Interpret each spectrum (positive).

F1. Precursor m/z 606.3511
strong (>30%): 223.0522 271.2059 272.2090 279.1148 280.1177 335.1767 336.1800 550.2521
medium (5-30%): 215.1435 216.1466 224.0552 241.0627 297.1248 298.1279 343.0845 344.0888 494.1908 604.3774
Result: Unassigned. Elutes at 7.4 min.

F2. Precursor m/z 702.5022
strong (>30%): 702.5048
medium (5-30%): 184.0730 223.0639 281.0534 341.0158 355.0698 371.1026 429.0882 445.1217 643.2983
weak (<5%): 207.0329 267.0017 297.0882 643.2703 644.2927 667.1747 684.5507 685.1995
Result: PC 30:2, C38H72NO8P, [M+H]+; phosphatidylcholine by its class-specific fragments. Elutes at 5.0 min.
Assigned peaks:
  702.5048 precursor
  297.0882 C14H18O5P+
  223.0639 C14H9NO2+•
  184.0730 C5H15NO4P+

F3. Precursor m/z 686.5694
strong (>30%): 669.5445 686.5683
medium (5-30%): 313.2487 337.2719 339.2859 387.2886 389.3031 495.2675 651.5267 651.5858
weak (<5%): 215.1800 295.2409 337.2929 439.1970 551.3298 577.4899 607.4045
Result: Likely formula C43H72O5 ([M+NH4]+, ion C43H76NO5+). Class: Glycerolipids. Elutes at 7.7 min.
Assigned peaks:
  686.5683 precursor
  669.5445 C43H73O5+
  389.3031 C25H41O3+
  387.2886 C25H39O3+
  337.2719 C21H37O3+
  295.2409 C22H31+
  215.1800 C16H23+

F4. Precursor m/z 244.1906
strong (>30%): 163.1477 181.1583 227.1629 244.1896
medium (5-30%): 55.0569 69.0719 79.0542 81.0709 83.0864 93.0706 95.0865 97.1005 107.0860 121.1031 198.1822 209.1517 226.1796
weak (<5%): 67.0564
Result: Level 3: related to the [M+H]+ ion of Brassylic acid, O=C(O)CCCCCCCCCCCC(=O)O, with +HN -O (-0.9840 Da). Likely C13H25NO3, observed as [M+H]+. The formula is firmer than the structure. Elutes at 3.4 min.
Assigned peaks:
  244.1896 precursor
  227.1629 C13H23O3+
  226.1796 C13H24NO2+
  181.1583 C12H21O+
  163.1477 C12H19+
  107.0860 C8H11+
  97.1005 C7H13+
  95.0865 C7H11+
  93.0706 C7H9+
  83.0864 C6H11+
  81.0709 C6H9+
  79.0542 C6H7+

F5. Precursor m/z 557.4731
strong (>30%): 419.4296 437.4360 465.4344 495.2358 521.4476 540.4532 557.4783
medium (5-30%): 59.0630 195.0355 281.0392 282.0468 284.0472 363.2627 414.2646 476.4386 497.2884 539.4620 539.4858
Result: No confident match or formula. Elutes at 4.2 min.

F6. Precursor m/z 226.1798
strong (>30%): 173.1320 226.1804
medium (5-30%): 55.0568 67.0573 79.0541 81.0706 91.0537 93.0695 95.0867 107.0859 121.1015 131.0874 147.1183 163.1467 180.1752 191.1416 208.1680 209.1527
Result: Ion formula C13H24NO2+; adduct and structure open. Elutes at 3.1 min.
Assigned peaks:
  226.1804 precursor
  209.1527 C13H21O2+
  191.1416 C13H19O+
  180.1752 C12H22N+
  173.1320 C13H17+
  121.1015 C9H13+
  107.0859 C8H11+
  95.0867 C7H11+
  93.0695 C7H9+
  91.0537 C7H7+
  81.0706 C6H9+
  79.0541 C6H7+

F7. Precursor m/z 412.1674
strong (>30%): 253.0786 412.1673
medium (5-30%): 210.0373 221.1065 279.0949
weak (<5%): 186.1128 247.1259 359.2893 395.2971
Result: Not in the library, but it fragments like Quetiapine (OCCOCCN1CCN(C2=Nc3ccccc3Sc3ccccc32)CC1) offset by +27.9949 = +CO. Ion C22H26N3O3S+, neutral C22H25N3O3S. The scaffold is a hypothesis. Elutes at 0.7 min.
Assigned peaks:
  412.1673 precursor
  279.0949 C17H15N2S+
  253.0786 C15H13N2S+
  247.1259 C14H19N2S+
  221.1065 C15H13N2+
  210.0373 C13H8NS+
  186.1128 C9H16NO3+

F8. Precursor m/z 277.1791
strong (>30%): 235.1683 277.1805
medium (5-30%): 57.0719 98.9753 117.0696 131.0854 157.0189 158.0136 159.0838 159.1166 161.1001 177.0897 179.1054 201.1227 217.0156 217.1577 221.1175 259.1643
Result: Likely formula C17H24O3 ([M+H]+, ion C17H25O3+). Elutes at 1.1 min.
Assigned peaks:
  277.1805 precursor
  235.1683 C15H23O2+
  221.1175 C13H17O3+
  217.1577 C15H21O+
  179.1054 C11H15O2+
  159.1166 C12H15+
  131.0854 C10H11+
  117.0696 C9H9+

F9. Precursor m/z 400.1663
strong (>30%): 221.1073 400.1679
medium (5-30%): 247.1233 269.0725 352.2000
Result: Neutral formula C21H25N3O3S ([M+H]+); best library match Quetiapine Sulfoxide, SMILES O=S1c2ccccc2N=C(N2CCN(CCOCCO)CC2)c2ccccc21. Elutes at 0.5 min.
Assigned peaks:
  400.1679 precursor
  352.2000 C21H26N3O2+
  269.0725 C15H13N2OS+
  247.1233 C17H15N2+
  221.1073 C15H13N2+

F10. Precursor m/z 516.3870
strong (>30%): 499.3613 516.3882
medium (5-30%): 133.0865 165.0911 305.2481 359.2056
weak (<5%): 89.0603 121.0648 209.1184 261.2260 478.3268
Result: Likely formula C28H50O7 ([M+NH4]+, ion C28H54NO7+). Class: Benzene and substituted derivatives. Elutes at 1.8 min.
Assigned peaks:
  516.3882 precursor
  499.3613 C28H51O7+
  359.2056 C18H31O7+
  209.1184 C12H17O3+
  165.0911 C10H13O2+
  121.0648 C8H9O+
Candidates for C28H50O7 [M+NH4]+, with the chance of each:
  CCCCCCCCCCc1ccc(OCCOCCOCCOCCOCCOCCO)cc1: 0.08
  CCCCCCCC(C)(C)c1ccc(OCCOCCOCCOCCOCCOCCO)cc1 (in silico): 0.03
  something else: 0.89

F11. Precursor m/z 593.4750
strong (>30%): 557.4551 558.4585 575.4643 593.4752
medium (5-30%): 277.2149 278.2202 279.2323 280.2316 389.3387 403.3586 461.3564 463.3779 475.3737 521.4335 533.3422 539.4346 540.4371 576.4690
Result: Ion formula C36H65O6+; adduct and structure open. Elutes at 1.9 min.
Assigned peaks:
  593.4752 precursor
  575.4643 C36H63O5+
  557.4551 C36H61O4+
  539.4346 C32H59O6+
  521.4335 C36H57O2+
  463.3779 C29H51O4+
  403.3586 C27H47O2+
  389.3387 C26H45O2+
  279.2323 C18H31O2+
  277.2149 C18H29O2+

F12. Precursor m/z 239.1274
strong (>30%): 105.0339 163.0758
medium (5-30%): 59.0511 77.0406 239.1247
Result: Likely formula C13H18O4 ([M+H]+, ion C13H19O4+). Class: Benzene and substituted derivatives. Elutes at 0.6 min.
Assigned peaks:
  163.0758 C10H11O2+
  105.0339 C7H5O+
Candidates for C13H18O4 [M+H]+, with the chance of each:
  1-(2-hydroxypropoxy)propan-2-yl benzoate, CC(O)COCC(C)OC(=O)c1ccccc1: 0.30
  3-(3-hydroxypropoxy)propyl benzoate, O=C(OCCCOCCCO)c1ccccc1: 0.12
  2-(2-hydroxypropoxy)propyl benzoate, CC(O)COC(C)COC(=O)c1ccccc1: 0.06
  1-(1-hydroxypropan-2-yloxy)propan-2-yl benzoate, CC(CO)OCC(C)OC(=O)c1ccccc1: 0.06
  2-(1-hydroxypropan-2-yloxy)propyl benzoate, CC(CO)OC(C)COC(=O)c1ccccc1: 0.03
  something else: 0.43

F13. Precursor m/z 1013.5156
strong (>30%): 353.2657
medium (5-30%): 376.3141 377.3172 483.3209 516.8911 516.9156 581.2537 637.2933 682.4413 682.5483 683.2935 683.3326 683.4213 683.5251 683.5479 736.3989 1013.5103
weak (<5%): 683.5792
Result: No annotation. Elutes at 2.8 min.

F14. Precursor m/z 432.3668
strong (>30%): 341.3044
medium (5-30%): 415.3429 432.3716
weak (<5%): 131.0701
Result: Likely formula C24H46O5 ([M+NH4]+, ion C24H50NO5+). Elutes at 4.4 min.
Assigned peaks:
  432.3716 precursor
  415.3429 C24H47O5+
  341.3044 C21H41O3+
  131.0701 C6H11O3+

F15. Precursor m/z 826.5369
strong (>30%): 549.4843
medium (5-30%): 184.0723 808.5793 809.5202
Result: Lipid: PI 32:1 (C41H77O13P, [M+NH4]+). Elutes at 5.1 min.
Assigned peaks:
  809.5202 C41H78O13P+
  549.4843 C35H65O4+

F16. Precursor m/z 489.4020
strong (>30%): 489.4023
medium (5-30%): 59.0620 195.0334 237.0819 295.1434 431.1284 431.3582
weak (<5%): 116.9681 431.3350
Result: Not annotated. Elutes at 5.6 min.

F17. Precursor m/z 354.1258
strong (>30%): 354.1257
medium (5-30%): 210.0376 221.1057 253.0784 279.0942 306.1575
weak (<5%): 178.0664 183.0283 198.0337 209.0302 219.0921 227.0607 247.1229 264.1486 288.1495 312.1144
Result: Likely formula C19H19N3O2S ([M+H]+, ion C19H20N3O2S+). Class: Benzothiazepines. Elutes at 0.4 min.
Assigned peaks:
  354.1257 precursor
  312.1144 C17H18N3OS+
  288.1495 C19H18N3+
  279.0942 C17H15N2S+
  264.1486 C17H18N3+
  253.0784 C15H13N2S+
  247.1229 C17H15N2+
  221.1057 C15H13N2+
  219.0921 C15H11N2+
  210.0376 C13H8NS+
  209.0302 C13H7NS+•
  198.0337 C7H8N3O2S+
  178.0664 C13H8N+
Candidates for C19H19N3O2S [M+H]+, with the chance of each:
  O=C(O)CN1CCN(C2=Nc3ccccc3Sc3ccccc32)CC1 (in silico): 0.15
  CC(=O)ON1CCN(C2=Nc3ccccc3Sc3ccccc32)CC1 (in silico): 0.05
  something else: 0.80

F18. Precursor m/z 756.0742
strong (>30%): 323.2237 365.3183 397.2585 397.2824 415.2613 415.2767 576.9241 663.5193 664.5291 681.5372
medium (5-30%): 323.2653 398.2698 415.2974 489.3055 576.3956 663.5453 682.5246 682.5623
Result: No annotation. Elutes at 3.8 min.

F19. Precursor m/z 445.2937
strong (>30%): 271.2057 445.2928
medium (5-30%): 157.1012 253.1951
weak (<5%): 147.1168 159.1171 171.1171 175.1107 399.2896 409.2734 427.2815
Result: Ion formula C27H41O5+; adduct and structure open. Class: Steroids and steroid derivatives. Elutes at 0.7 min.
Assigned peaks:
  445.2928 precursor
  427.2815 C27H39O4+
  409.2734 C27H37O3+
  399.2896 C26H39O3+
  271.2057 C19H27O+
  253.1951 C19H25+
  175.1107 C12H15O+
  171.1171 C13H15+
  159.1171 C12H15+
  157.1012 C12H13+
  147.1168 C11H15+

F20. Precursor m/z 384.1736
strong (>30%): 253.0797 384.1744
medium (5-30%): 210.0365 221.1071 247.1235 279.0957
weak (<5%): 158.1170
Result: Neutral formula C21H25N3O2S ([M+H]+); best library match Quetiapine, SMILES OCCOCCN1CCN(C2=Nc3ccccc3Sc3ccccc32)CC1. A positional isomer or stereoisomer could give the same spectrum. Elutes at 0.6 min.
Assigned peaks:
  384.1744 precursor
  279.0957 C17H15N2S+
  253.0797 C15H13N2S+
  247.1235 C17H15N2+
  221.1071 C15H13N2+
  210.0365 C13H8NS+
  158.1170 C8H16NO2+

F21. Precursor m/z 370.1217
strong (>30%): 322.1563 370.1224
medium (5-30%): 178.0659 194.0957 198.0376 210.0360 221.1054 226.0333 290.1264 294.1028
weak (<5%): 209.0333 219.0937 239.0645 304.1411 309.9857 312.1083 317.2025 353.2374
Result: The ion is best explained as C16H21FN3O4S+. Elutes at 0.6 min.
Assigned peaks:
  370.1224 precursor
  322.1563 C16H21FN3O3+
  312.1083 C15H19FNO3S+

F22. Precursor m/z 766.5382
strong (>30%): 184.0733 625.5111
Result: Ion formula C43H77NO8P+; adduct and structure open. Class: Glycerophospholipids. Elutes at 6.7 min.
Assigned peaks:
  184.0733 C5H15NO4P+

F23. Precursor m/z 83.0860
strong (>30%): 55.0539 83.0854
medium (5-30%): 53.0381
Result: Ion formula C6H11+; adduct and structure open. Elutes at 0.1 min.
Assigned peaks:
  83.0854 precursor
  55.0539 C4H7+
  53.0381 C4H5+

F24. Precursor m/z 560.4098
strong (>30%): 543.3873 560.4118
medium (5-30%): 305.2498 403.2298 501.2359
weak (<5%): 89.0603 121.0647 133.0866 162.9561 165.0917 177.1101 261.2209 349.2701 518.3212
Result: Likely formula C30H54O8 ([M+NH4]+, ion C30H58NO8+). Elutes at 1.7 min.
Assigned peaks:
  560.4118 precursor
  543.3873 C30H55O8+
  403.2298 C20H35O8+
  305.2498 C20H33O2+
  261.2209 C18H29O+
  165.0917 C10H13O2+
  121.0647 C8H9O+
Candidates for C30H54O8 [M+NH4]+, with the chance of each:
  CCCCCCCCCCc1ccc(OCCOCCOCCOCCOCCOCCOCCO)cc1 (in silico): 0.11
  CCCCCCCC(C)(C)c1ccc(OCCOCCOCCOCCOCCOCCOCCO)cc1 (in silico): 0.04
  something else: 0.85

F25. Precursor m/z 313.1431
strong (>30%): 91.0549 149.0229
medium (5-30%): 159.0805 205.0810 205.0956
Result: [M+H]+ of C19H20O4: Benzyl butyl phthalate, CCCCOC(=O)c1ccccc1C(=O)OCc1ccccc1, or an isomer much like it. Class: Benzene and substituted derivatives. Elutes at 1.1 min.
Assigned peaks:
  159.0805 C11H11O+
  149.0229 C8H5O3+
  91.0549 C7H7+
Candidates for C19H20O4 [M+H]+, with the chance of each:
  Benzyl butyl phthalate, CCCCOC(=O)c1ccccc1C(=O)OCc1ccccc1: 0.41
  something else: 0.59

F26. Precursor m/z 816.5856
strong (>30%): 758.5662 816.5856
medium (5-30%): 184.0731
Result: Level 3: PC O-40:8 | C48H82NO7P | [M+H]+. Elutes at 6.6 min.
Assigned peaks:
  816.5856 precursor
  758.5662 C46H79O6P+•
  184.0731 C5H15NO4P+

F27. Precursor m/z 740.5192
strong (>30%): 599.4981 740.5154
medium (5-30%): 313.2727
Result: Fragments are those of a phosphatidylethanolamine. Mass fits PE 36:4, C41H74NO8P, as [M+H]+. Elutes at 6.4 min.
Assigned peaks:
  740.5154 precursor
  313.2727 C19H37O3+

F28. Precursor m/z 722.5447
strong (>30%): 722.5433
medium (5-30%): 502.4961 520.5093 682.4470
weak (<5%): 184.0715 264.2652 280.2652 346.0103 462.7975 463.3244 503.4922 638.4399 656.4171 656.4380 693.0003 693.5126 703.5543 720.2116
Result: Ion formula C40H78NNaO6P+; adduct and structure open. This ion alone may not settle the call. Elutes at 5.9 min.
Assigned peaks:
  722.5433 precursor
  280.2652 C18H34NO+
  264.2652 C16H35NNa+

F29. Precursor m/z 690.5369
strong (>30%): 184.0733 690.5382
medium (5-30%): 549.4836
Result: Level 3: PC O-30:1 | C38H76NO7P | [M+H]+. Elutes at 6.4 min.
Assigned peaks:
  690.5382 precursor
  184.0733 C5H15NO4P+

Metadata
Source: Homo sapiens
Sample: clinical group: bipolar disorder (type I); method: positive mode QTOF; material: fasted plasma
Project: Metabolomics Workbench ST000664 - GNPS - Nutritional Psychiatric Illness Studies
